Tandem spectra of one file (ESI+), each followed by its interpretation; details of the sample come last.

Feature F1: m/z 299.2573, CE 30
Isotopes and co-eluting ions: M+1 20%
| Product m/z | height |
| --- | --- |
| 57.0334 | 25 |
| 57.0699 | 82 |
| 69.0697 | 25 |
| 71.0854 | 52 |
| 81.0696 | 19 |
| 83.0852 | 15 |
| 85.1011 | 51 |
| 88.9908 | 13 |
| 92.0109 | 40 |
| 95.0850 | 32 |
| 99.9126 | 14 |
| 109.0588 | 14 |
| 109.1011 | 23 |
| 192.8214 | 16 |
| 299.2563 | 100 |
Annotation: Ion formula C18H35O3+; adduct and structure open. Class: Glycerolipids. Confidence 1.00. RT = 20.4 min.
Fragment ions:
- m/z 299.2563 C18H35O3+ precursor
- m/z 109.1011 C8H13+
- m/z 95.0850 C7H11+
- m/z 85.1011 C6H13+
- m/z 83.0852 C6H11+
- m/z 81.0696 C6H9+
- m/z 71.0854 C5H11+
- m/z 69.0697 C5H9+
- m/z 57.0699 C4H9+
- m/z 57.0334 C3H5O+

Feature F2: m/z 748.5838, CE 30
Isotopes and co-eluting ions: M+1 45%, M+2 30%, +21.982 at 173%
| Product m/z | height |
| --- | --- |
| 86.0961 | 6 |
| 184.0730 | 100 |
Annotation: phosphatidylcholine; PC 33:0; C41H82NO8P; [M+H]+. RT = 20.3 min.
Fragment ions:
- m/z 184.0730 C5H15NO4P+
- m/z 86.0961 C5H12N+

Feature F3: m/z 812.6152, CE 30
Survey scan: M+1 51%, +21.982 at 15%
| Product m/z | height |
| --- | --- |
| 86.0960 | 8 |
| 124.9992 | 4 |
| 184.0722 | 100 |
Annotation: [M+H]+ of PC 38:3, C46H86NO8P. Confidence 0.98. RT = 20.7 min.
Fragment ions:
- m/z 184.0722 C5H15NO4P+
- m/z 86.0960 C5H12N+

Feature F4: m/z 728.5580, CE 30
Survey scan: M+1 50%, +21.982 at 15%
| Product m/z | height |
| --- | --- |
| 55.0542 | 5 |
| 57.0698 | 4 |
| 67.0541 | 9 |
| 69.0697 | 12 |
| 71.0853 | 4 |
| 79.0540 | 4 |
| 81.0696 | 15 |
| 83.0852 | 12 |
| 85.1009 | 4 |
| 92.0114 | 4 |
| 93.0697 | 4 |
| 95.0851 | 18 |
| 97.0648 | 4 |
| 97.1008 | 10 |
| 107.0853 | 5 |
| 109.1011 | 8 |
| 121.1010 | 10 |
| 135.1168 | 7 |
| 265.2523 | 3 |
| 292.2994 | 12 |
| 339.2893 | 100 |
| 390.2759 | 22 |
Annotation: Ion formula C41H79NO7P+; adduct and structure open. Class: Glycerophospholipids. Confidence 1.00. RT = 20.7 min.
Fragment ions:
- m/z 390.2759 C20H41NO4P+
- m/z 339.2893 C21H39O3+
- m/z 292.2994 C20H38N+
- m/z 135.1168 C10H15+
- m/z 121.1010 C9H13+
- m/z 109.1011 C8H13+
- m/z 107.0853 C8H11+
- m/z 97.1008 C7H13+
- m/z 95.0851 C7H11+
- m/z 93.0697 C7H9+
- m/z 83.0852 C6H11+
- m/z 81.0696 C6H9+
- m/z 79.0540 C6H7+
- m/z 71.0853 C5H11+
- m/z 69.0697 C5H9+
- m/z 67.0541 C5H7+
- m/z 57.0698 C4H9+
- m/z 55.0542 C4H7+

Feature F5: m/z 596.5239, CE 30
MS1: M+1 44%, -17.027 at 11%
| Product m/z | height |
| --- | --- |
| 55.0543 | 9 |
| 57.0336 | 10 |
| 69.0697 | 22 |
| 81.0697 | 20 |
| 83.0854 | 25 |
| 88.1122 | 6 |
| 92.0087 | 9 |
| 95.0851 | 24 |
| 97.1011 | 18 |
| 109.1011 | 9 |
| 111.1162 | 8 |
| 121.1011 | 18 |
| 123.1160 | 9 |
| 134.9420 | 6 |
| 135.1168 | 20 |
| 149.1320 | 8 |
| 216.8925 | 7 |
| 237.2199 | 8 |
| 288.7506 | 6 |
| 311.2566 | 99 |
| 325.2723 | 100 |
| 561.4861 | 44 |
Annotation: Fragments are those of a diacylglycerol. Mass fits DG 16:1_17:1, C36H66O5, as [M+NH4]+. RT = 20.4 min.
Fragment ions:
- m/z 561.4861 C36H65O4+ (H2O + NH3 lost)
- m/z 325.2723 C20H37O3+
- m/z 311.2566 C19H35O3+
- m/z 237.2199 C16H29O+
- m/z 149.1320 C11H17+
- m/z 135.1168 C10H15+
- m/z 123.1160 C9H15+
- m/z 121.1011 C9H13+
- m/z 111.1162 C8H15+
- m/z 109.1011 C8H13+
- m/z 97.1011 C7H13+
- m/z 95.0851 C7H11+
- m/z 88.1122 C5H14N+
- m/z 83.0854 C6H11+
- m/z 81.0697 C6H9+
- m/z 69.0697 C5H9+
- m/z 57.0336 C3H5O+
- m/z 55.0543 C4H7+

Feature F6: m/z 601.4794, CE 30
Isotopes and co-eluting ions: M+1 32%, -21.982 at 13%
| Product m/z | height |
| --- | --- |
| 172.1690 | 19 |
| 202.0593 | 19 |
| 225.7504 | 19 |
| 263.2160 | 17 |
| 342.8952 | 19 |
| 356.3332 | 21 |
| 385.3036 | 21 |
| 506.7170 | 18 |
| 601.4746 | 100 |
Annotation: Unassigned. RT = 20.5 min

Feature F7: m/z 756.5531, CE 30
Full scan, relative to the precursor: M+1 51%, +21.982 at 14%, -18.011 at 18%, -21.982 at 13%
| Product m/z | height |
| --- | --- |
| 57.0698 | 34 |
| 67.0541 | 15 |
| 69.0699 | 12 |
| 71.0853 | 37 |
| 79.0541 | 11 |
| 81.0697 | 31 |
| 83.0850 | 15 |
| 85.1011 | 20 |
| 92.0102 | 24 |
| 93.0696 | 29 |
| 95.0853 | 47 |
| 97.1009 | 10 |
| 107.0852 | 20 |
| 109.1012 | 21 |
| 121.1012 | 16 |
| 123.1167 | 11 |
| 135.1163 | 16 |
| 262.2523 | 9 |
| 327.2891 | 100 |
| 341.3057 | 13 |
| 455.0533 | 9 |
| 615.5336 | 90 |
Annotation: Fragments are those of a phosphatidylethanolamine. Mass fits PE 37:3, C42H78NO8P, as [M+H]+. RT = 20.5 min.
Fragment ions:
- m/z 615.5336 C40H71O4+
- m/z 341.3057 C24H39N+•
- m/z 327.2891 C20H39O3+
- m/z 262.2523 C18H32N+
- m/z 135.1163 C10H15+
- m/z 123.1167 C9H15+
- m/z 121.1012 C9H13+
- m/z 109.1012 C8H13+
- m/z 107.0852 C8H11+
- m/z 97.1009 C7H13+
- m/z 95.0853 C7H11+
- m/z 93.0696 C7H9+
- m/z 85.1011 C6H13+
- m/z 83.0850 C6H11+
- m/z 81.0697 C6H9+
- m/z 79.0541 C6H7+
- m/z 71.0853 C5H11+
- m/z 69.0699 C5H9+
- m/z 67.0541 C5H7+
- m/z 57.0698 C4H9+

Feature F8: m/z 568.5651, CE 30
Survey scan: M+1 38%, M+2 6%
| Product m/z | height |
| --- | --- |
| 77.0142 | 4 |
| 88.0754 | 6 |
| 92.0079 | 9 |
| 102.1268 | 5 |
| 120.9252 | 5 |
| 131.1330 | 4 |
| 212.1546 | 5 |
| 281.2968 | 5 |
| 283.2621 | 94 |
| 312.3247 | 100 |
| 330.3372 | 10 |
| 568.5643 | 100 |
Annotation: Ion formula C36H74NO3+; adduct and structure open. Confidence 1.00. RT = 20.6 min.
Fragment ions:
- m/z 568.5643 C36H74NO3+ precursor
- m/z 312.3247 C20H42NO+
- m/z 283.2621 C18H35O2+

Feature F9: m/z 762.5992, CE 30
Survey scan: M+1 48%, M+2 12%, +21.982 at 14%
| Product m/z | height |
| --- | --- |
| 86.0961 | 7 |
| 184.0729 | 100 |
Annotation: Level 3: PC 34:0 | C42H84NO8P | [M+H]+. Only the total of carbons and double bonds is known. RT = 20.7 min.
Fragment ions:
- m/z 184.0729 C5H15NO4P+
- m/z 86.0961 C5H12N+

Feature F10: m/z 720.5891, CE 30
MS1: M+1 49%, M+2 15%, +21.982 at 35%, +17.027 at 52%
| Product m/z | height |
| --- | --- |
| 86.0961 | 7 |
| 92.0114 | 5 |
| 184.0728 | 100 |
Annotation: Level 3: PC O-32:0 | C40H82NO7P | [M+H]+. RT = 20.6 min.
Fragment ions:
- m/z 184.0728 C5H15NO4P+
- m/z 86.0961 C5H12N+

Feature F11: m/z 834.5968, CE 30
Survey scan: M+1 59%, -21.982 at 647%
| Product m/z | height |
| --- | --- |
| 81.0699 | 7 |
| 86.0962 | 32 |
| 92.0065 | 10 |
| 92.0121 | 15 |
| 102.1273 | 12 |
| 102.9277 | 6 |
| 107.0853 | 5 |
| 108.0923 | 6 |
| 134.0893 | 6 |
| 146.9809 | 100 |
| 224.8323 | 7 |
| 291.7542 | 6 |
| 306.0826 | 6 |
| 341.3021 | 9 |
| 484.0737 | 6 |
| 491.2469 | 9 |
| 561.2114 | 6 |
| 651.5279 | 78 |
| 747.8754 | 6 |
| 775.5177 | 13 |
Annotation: [M+Na]+ of PC 38:3, C46H86NO8P. Another ion of the same compound would help confirm this. Confidence 0.91. RT = 20.6 min.
Fragment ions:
- m/z 146.9809 C2H5NaO4P+
- m/z 107.0853 C8H11+
- m/z 102.1273 C6H16N+
- m/z 86.0962 C5H12N+
- m/z 81.0699 C6H9+

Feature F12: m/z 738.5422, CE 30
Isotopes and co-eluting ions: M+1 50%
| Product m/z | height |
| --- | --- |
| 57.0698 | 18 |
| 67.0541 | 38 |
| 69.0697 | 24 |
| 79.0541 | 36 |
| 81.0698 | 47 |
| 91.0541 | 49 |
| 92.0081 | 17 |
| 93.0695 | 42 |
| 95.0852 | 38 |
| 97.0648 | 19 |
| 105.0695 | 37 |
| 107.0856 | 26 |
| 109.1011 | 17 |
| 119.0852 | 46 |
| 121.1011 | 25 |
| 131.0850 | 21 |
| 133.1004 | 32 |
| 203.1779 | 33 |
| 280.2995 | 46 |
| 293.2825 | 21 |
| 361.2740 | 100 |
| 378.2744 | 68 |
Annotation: Ion formula C42H77NO7P+; adduct and structure open. Class: Glycerophospholipids. Confidence 1.00. RT = 20.3 min.
Fragment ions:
- m/z 378.2744 C23H38O4+•
- m/z 361.2740 C23H37O3+
- m/z 293.2825 C20H37O+
- m/z 280.2995 C19H38N+
- m/z 133.1004 C10H13+
- m/z 131.0850 C10H11+
- m/z 121.1011 C9H13+
- m/z 119.0852 C9H11+
- m/z 109.1011 C8H13+
- m/z 107.0856 C8H11+
- m/z 105.0695 C8H9+
- m/z 97.0648 C6H9O+
- m/z 95.0852 C7H11+
- m/z 93.0695 C7H9+
- m/z 91.0541 C7H7+
- m/z 81.0698 C6H9+
- m/z 79.0541 C6H7+
- m/z 69.0697 C5H9+
- m/z 67.0541 C5H7+
- m/z 57.0698 C4H9+

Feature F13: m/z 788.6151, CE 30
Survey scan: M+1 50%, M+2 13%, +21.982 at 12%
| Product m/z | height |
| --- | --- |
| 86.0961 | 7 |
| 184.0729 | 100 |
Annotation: [M+H]+ of PC 36:1, C44H86NO8P. Confidence 0.96. RT = 20.8 min.
Fragment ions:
- m/z 184.0729 C5H15NO4P+
- m/z 86.0961 C5H12N+

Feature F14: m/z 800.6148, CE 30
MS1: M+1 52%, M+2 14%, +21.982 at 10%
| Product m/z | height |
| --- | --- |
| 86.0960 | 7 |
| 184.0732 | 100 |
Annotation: Ion formula C45H87NO8P+; adduct and structure open. Class: Glycerophospholipids. Confidence 1.00. RT = 20.4 min.
Fragment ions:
- m/z 184.0732 C5H15NO4P+
- m/z 86.0960 C5H12N+

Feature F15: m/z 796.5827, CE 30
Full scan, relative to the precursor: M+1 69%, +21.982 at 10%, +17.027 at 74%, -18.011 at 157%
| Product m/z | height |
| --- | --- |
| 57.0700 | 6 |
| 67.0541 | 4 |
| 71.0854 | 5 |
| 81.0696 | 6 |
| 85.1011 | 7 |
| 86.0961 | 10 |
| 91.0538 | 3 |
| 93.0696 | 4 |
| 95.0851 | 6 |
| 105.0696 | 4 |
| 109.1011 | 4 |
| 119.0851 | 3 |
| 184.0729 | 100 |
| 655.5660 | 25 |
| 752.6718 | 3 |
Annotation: Ion formula C45H83NO8P+; adduct and structure open. Class: Glycerophospholipids. Confidence 0.94. RT = 20.8 min.
Fragment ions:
- m/z 655.5660 C43H75O4+
- m/z 184.0729 C5H15NO4P+
- m/z 105.0696 C8H9+
- m/z 95.0851 C7H11+
- m/z 93.0696 C7H9+
- m/z 86.0961 C5H12N+
- m/z 85.1011 C6H13+
- m/z 81.0696 C6H9+
- m/z 71.0854 C5H11+
- m/z 57.0700 C4H9+

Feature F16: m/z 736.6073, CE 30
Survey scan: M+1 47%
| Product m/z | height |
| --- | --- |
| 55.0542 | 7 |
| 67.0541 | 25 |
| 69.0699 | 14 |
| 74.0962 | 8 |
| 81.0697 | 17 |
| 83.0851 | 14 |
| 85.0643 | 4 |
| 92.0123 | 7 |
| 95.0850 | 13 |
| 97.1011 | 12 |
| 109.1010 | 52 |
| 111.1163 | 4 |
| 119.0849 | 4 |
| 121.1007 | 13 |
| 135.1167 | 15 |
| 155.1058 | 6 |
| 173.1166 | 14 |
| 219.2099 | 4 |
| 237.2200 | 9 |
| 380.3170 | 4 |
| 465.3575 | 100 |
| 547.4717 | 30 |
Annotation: Ion formula C44H82NO7+; adduct and structure open. Confidence 0.93. RT = 20.7 min.
Fragment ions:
- m/z 547.4717 C35H63O4+
- m/z 465.3575 C28H49O5+
- m/z 237.2200 C16H29O+
- m/z 219.2099 C16H27+
- m/z 173.1166 C9H17O3+
- m/z 155.1058 C9H15O2+
- m/z 135.1167 C10H15+
- m/z 121.1007 C9H13+
- m/z 119.0849 C9H11+
- m/z 109.1010 C8H13+
- m/z 97.1011 C7H13+
- m/z 95.0850 C7H11+
- m/z 83.0851 C6H11+
- m/z 81.0697 C6H9+
- m/z 69.0699 C5H9+
- m/z 67.0541 C5H7+
- m/z 55.0542 C4H7+

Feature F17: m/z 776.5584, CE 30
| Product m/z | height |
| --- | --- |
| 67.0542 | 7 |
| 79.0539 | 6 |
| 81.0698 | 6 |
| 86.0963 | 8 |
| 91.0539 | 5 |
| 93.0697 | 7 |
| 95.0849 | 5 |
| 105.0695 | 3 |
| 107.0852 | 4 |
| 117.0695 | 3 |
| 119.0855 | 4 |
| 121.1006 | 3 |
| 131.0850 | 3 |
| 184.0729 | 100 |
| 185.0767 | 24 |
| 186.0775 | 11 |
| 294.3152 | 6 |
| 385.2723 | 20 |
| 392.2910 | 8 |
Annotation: Ion formula C45H79NO7P+; adduct and structure open. Class: Glycerophospholipids. Confidence 0.99. RT = 20.5 min.
Fragment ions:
- m/z 392.2910 C20H43NO4P+
- m/z 385.2723 C25H37O3+
- m/z 294.3152 C20H40N+
- m/z 184.0729 C5H15NO4P+
- m/z 119.0855 C9H11+
- m/z 107.0852 C8H11+
- m/z 95.0849 C7H11+
- m/z 93.0697 C7H9+
- m/z 91.0539 C7H7+
- m/z 86.0963 C5H12N+
- m/z 81.0698 C6H9+
- m/z 79.0539 C6H7+
- m/z 67.0542 C5H7+

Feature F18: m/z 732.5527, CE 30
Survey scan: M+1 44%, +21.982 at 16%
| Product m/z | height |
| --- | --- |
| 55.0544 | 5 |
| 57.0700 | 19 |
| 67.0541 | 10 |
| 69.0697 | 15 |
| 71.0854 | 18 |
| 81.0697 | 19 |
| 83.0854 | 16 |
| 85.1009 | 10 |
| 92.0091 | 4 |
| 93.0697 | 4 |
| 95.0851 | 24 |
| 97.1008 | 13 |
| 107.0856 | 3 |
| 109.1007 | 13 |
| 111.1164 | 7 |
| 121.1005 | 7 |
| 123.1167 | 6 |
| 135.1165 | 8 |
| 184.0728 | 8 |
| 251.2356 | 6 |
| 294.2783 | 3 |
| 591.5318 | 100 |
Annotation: Ion formula C40H79NO8P+; adduct and structure open. Class: Glycerophospholipids. Confidence 1.00. RT = 20.7 min.
Fragment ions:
- m/z 591.5318 C38H71O4+
- m/z 251.2356 C17H31O+
- m/z 184.0728 C5H15NO4P+
- m/z 135.1165 C10H15+
- m/z 123.1167 C9H15+
- m/z 121.1005 C9H13+
- m/z 111.1164 C8H15+
- m/z 109.1007 C8H13+
- m/z 97.1008 C7H13+
- m/z 95.0851 C7H11+
- m/z 93.0697 C7H9+
- m/z 85.1009 C6H13+
- m/z 83.0854 C6H11+
- m/z 81.0697 C6H9+
- m/z 71.0854 C5H11+
- m/z 69.0697 C5H9+
- m/z 67.0541 C5H7+
- m/z 57.0700 C4H9+
- m/z 55.0544 C4H7+

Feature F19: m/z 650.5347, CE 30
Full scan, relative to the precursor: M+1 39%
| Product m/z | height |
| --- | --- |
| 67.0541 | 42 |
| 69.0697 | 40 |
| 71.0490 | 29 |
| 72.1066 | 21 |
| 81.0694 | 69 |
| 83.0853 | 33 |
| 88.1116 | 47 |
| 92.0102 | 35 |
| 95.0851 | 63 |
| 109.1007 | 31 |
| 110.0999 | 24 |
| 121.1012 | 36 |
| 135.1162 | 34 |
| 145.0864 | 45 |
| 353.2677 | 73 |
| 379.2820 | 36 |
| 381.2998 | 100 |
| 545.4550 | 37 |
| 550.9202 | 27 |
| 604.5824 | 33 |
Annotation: Ion formula C39H72NO6+; adduct and structure open. Confidence 0.96. RT = 20.7 min.
Fragment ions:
- m/z 545.4550 C35H61O4+
- m/z 381.2998 C23H41O4+
- m/z 353.2677 C21H37O4+
- m/z 145.0864 C7H13O3+
- m/z 135.1162 C10H15+
- m/z 121.1012 C9H13+
- m/z 109.1007 C8H13+
- m/z 95.0851 C7H11+
- m/z 83.0853 C6H11+
- m/z 81.0694 C6H9+
- m/z 71.0490 C4H7O+
- m/z 69.0697 C5H9+
- m/z 67.0541 C5H7+

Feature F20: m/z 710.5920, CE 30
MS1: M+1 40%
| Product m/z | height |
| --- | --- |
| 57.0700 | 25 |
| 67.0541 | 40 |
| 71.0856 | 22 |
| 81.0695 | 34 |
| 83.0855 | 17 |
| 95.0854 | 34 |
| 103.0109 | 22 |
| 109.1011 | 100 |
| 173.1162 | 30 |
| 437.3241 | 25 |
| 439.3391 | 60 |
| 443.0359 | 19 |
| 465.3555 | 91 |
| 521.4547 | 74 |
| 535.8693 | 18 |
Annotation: Ion formula probably C42H80NO7+. RT = 20.6 min.
Fragment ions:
- m/z 521.4547 C33H61O4+
- m/z 465.3555 C28H49O5+
- m/z 437.3241 C26H45O5+
- m/z 173.1162 C9H17O3+
- m/z 109.1011 C8H13+
- m/z 95.0854 C7H11+
- m/z 83.0855 C6H11+
- m/z 81.0695 C6H9+
- m/z 71.0856 C5H11+
- m/z 67.0541 C5H7+
- m/z 57.0700 C4H9+

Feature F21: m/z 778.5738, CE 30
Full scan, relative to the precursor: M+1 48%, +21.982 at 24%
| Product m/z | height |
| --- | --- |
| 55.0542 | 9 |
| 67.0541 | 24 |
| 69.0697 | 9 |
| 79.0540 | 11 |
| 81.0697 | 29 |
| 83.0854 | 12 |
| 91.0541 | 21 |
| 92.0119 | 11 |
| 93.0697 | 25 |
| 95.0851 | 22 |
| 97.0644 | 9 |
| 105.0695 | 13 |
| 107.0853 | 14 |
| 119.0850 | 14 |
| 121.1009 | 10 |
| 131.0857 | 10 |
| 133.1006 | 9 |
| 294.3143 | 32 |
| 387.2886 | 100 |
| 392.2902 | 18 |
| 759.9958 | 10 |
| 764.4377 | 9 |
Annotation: Ion C45H81NO7P+, likely [M+H]+ of C45H80NO7P; structure open. Confidence 0.95. RT = 20.8 min.
Fragment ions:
- m/z 392.2902 C20H43NO4P+
- m/z 387.2886 C25H39O3+
- m/z 294.3143 C20H40N+
- m/z 133.1006 C10H13+
- m/z 131.0857 C10H11+
- m/z 121.1009 C9H13+
- m/z 119.0850 C9H11+
- m/z 107.0853 C8H11+
- m/z 105.0695 C8H9+
- m/z 97.0644 C6H9O+
- m/z 95.0851 C7H11+
- m/z 93.0697 C7H9+
- m/z 91.0541 C7H7+
- m/z 83.0854 C6H11+
- m/z 81.0697 C6H9+
- m/z 79.0540 C6H7+
- m/z 69.0697 C5H9+
- m/z 67.0541 C5H7+
- m/z 55.0542 C4H7+

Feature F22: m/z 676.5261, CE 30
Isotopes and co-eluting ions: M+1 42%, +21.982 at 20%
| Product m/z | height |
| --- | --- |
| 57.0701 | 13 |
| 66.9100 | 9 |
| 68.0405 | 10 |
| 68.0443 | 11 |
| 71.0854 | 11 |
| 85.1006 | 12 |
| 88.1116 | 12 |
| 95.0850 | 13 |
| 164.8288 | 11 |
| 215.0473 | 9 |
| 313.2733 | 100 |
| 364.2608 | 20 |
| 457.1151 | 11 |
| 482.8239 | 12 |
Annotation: Ion C37H75NO7P+, likely [M+H]+ of C37H74NO7P; structure open. Class: Glycerophospholipids. Confidence 0.93. RT = 20.7 min.
Fragment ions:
- m/z 364.2608 C18H39NO4P+
- m/z 313.2733 C19H37O3+
- m/z 95.0850 C7H11+
- m/z 88.1116 C5H14N+
- m/z 85.1006 C6H13+
- m/z 71.0854 C5H11+
- m/z 57.0701 C4H9+

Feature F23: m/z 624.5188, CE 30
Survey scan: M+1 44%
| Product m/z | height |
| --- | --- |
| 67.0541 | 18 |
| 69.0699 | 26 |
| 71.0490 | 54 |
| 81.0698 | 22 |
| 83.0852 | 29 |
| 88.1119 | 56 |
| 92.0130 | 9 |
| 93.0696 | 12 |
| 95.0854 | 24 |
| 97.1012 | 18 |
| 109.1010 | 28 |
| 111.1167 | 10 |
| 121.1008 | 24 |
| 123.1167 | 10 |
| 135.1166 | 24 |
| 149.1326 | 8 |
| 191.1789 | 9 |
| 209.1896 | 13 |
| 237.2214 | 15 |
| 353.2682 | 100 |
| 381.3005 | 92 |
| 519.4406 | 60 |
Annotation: Ion formula C37H70NO6+; adduct and structure open. Class: Glycerolipids. Confidence 0.93. RT = 20.5 min.
Fragment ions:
- m/z 519.4406 C33H59O4+
- m/z 353.2682 C21H37O4+
- m/z 237.2214 C16H29O+
- m/z 209.1896 C14H25O+
- m/z 191.1789 C14H23+
- m/z 149.1326 C11H17+
- m/z 135.1166 C10H15+
- m/z 123.1167 C9H15+
- m/z 121.1008 C9H13+
- m/z 111.1167 C8H15+
- m/z 109.1010 C8H13+
- m/z 97.1012 C7H13+
- m/z 95.0854 C7H11+
- m/z 93.0696 C7H9+
- m/z 83.0852 C6H11+
- m/z 81.0698 C6H9+
- m/z 71.0490 C4H7O+
- m/z 69.0699 C5H9+
- m/z 67.0541 C5H7+

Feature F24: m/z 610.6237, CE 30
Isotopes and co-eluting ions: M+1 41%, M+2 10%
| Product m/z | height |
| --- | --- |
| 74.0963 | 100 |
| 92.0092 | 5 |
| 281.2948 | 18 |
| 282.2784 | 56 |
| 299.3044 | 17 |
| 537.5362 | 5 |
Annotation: Level 4: C38H79N3O2 | [M+H]+. RT = 20.5 min.
Fragment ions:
- m/z 299.3044 C18H39N2O+
- m/z 282.2784 C18H36NO+
- m/z 281.2948 C18H37N2+
- m/z 74.0963 C4H12N+

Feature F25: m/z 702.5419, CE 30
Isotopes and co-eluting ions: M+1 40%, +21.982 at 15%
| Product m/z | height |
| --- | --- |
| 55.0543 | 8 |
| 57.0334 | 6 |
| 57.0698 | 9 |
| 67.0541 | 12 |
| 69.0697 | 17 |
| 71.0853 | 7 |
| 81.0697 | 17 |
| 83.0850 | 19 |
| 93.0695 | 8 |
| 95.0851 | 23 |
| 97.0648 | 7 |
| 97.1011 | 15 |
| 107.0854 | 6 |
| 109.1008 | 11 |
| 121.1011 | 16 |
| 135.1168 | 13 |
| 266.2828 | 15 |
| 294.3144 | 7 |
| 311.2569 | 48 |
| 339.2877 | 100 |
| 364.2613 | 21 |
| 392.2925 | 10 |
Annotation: Ion formula C39H77NO7P+; adduct and structure open. Class: Glycerophospholipids. Confidence 0.99. RT = 20.7 min.
Fragment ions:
- m/z 392.2925 C20H43NO4P+
- m/z 364.2613 C18H39NO4P+
- m/z 339.2877 C21H39O3+
- m/z 311.2569 C19H35O3+
- m/z 294.3144 C20H40N+
- m/z 266.2828 C18H36N+
- m/z 135.1168 C10H15+
- m/z 121.1011 C9H13+
- m/z 109.1008 C8H13+
- m/z 107.0854 C8H11+
- m/z 97.1011 C7H13+
- m/z 97.0648 C6H9O+
- m/z 95.0851 C7H11+
- m/z 93.0695 C7H9+
- m/z 83.0850 C6H11+
- m/z 81.0697 C6H9+
- m/z 71.0853 C5H11+
- m/z 69.0697 C5H9+
- m/z 67.0541 C5H7+
- m/z 57.0698 C4H9+
- m/z 57.0334 C3H5O+
- m/z 55.0543 C4H7+

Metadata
Species: Mus musculus
Mass spectrometer: Thermo Q Exactive Orbitrap
Preparation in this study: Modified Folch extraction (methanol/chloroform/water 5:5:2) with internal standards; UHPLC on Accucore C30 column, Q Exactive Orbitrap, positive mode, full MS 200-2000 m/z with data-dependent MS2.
Genotype: wild type
Time: 96 h
Dose: 100 uM
Strain: 3T3-L1
Treatment: even-chain fatty acid mix (FA 16:0, FA 16:1(9Z))
Material: differentiated adipocytes (cultured cells)
Title: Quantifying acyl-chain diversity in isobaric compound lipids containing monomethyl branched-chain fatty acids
